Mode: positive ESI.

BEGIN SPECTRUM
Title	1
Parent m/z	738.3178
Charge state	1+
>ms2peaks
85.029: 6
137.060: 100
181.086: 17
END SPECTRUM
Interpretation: Ion C32H52NO18+, likely [M+NH4]+ of C32H48O18; structure open. CE 27.5.
Peak formulas, by exact mass: 85.029 C4H5O2+; 137.060 C8H9O2+; 181.086 C10H13O3+

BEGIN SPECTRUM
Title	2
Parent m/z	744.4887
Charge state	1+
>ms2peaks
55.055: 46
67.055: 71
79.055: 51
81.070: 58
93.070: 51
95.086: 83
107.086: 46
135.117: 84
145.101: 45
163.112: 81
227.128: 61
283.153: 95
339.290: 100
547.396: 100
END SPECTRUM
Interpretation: Ion C39H70NO12+, likely [M+NH4]+ of C39H66O12; structure open. CE 27.5.
Peak formulas, by exact mass: 55.055 C4H7+; 67.055 C5H7+; 79.055 C6H7+; 81.070 C6H9+; 93.070 C7H9+; 95.086 C7H11+; 107.086 C8H11+; 135.117 C10H15+; 145.101 C11H13+; 163.112 C11H15O+; 227.128 C12H19O4+; 339.290 C21H39O3+

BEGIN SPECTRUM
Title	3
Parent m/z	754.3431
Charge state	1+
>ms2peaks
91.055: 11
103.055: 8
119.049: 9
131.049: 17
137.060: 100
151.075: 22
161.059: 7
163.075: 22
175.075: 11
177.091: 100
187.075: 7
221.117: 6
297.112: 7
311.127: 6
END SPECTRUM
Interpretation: Ion C40H52NO13+, likely [M+NH4]+ of C40H48O13; structure open. CE 27.5.
Peak formulas, by exact mass: 91.055 C7H7+; 103.055 C8H7+; 119.049 C8H7O+; 131.049 C9H7O+; 137.060 C8H9O2+; 151.075 C9H11O2+; 161.059 C10H9O2+; 163.075 C10H11O2+; 175.075 C11H11O2+; 177.091 C11H13O2+; 187.075 C12H11O2+; 221.117 C13H17O3+; 297.112 C18H17O4+; 311.127 C19H19O4+

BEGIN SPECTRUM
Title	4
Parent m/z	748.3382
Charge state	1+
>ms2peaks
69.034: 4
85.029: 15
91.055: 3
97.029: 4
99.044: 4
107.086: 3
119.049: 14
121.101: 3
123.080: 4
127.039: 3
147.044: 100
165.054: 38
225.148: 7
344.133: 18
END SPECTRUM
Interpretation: Ion C34H54NO17+, likely [M+NH4]+ of C34H50O17; structure open. CE 27.5.
Peak formulas, by exact mass: 85.029 C4H5O2+; 119.049 C8H7O+; 123.080 C8H11O+; 147.044 C9H7O2+; 165.054 C9H9O3+; 225.148 C13H21O3+; 344.133 C15H22NO8+

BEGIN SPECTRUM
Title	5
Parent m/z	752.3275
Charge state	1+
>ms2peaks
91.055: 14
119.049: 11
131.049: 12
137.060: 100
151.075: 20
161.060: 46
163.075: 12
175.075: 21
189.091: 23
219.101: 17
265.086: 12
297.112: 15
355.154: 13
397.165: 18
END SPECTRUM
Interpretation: Ion C40H50NO13+, likely [M+NH4]+ of C40H46O13; structure open. CE 27.5.
Peak formulas, by exact mass: 91.055 C7H7+; 119.049 C8H7O+; 131.049 C9H7O+; 137.060 C8H9O2+; 151.075 C9H11O2+; 161.060 C10H9O2+; 163.075 C10H11O2+; 175.075 C11H11O2+; 189.091 C12H13O2+; 219.101 C13H15O3+; 265.086 C17H13O3+; 297.112 C18H17O4+; 355.154 C21H23O5+; 397.165 C23H25O6+

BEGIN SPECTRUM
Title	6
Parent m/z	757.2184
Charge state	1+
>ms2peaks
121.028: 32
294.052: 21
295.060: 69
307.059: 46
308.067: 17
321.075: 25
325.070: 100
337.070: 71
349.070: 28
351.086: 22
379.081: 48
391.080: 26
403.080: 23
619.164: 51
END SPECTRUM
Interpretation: Level 3: related to the [M+H]+ ion of Vicenin 2, O=c1cc(-c2ccc(O)cc2)oc2c(C3OC(CO)C(O)C(O)C3O)c(O)c(C3OC(CO)C(O)C(O)C3O)c(O)c12, with +C6H10O5 (+162.0528 Da). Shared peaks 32, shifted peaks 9. Likely C33H40O20, observed as [M+H]+. CE 27.5.
Peak formulas, by exact mass: 121.028 C7H5O2+; 294.052 C17H10O5+•; 295.060 C17H11O5+; 307.059 C18H11O5+; 308.067 C18H12O5+•; 321.075 C19H13O5+; 325.070 C18H13O6+; 337.070 C19H13O6+; 349.070 C20H13O6+; 351.086 C20H15O6+; 379.081 C21H15O7+; 391.080 C22H15O7+; 619.164 C29H31O15+

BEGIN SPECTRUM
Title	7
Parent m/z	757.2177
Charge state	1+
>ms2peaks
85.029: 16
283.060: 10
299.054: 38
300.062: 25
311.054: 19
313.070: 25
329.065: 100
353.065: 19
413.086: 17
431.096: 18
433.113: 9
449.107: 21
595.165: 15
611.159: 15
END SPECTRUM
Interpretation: Ion formula C33H41O20+; adduct and structure open. Class: Flavonoids. CE 27.5.
Peak formulas, by exact mass: 85.029 C4H5O2+; 283.060 C16H11O5+; 299.054 C16H11O6+; 300.062 C16H12O6+•; 311.054 C17H11O6+; 313.070 C17H13O6+; 329.065 C17H13O7+; 353.065 C19H13O7+; 413.086 C21H17O9+; 431.096 C21H19O10+; 433.113 C21H21O10+; 449.107 C21H21O11+; 595.165 C27H31O15+; 611.159 C27H31O16+

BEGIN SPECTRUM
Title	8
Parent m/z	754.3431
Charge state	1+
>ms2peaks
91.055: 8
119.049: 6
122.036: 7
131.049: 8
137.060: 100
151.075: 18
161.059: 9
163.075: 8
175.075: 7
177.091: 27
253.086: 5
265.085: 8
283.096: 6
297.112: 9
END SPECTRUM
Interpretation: Ion C40H52NO13+, likely [M+NH4]+ of C40H48O13; structure open. CE 27.5.
Peak formulas, by exact mass: 91.055 C7H7+; 119.049 C8H7O+; 131.049 C9H7O+; 137.060 C8H9O2+; 151.075 C9H11O2+; 161.059 C10H9O2+; 163.075 C10H11O2+; 175.075 C11H11O2+; 177.091 C11H13O2+; 253.086 C16H13O3+; 265.085 C17H13O3+; 297.112 C18H17O4+

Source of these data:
Species named by the depositors: Cycas revoluta
Instrument: Q Exactive
Project: Reference metabolome of Cycas revoluta, several tissues, redundant spectra removed
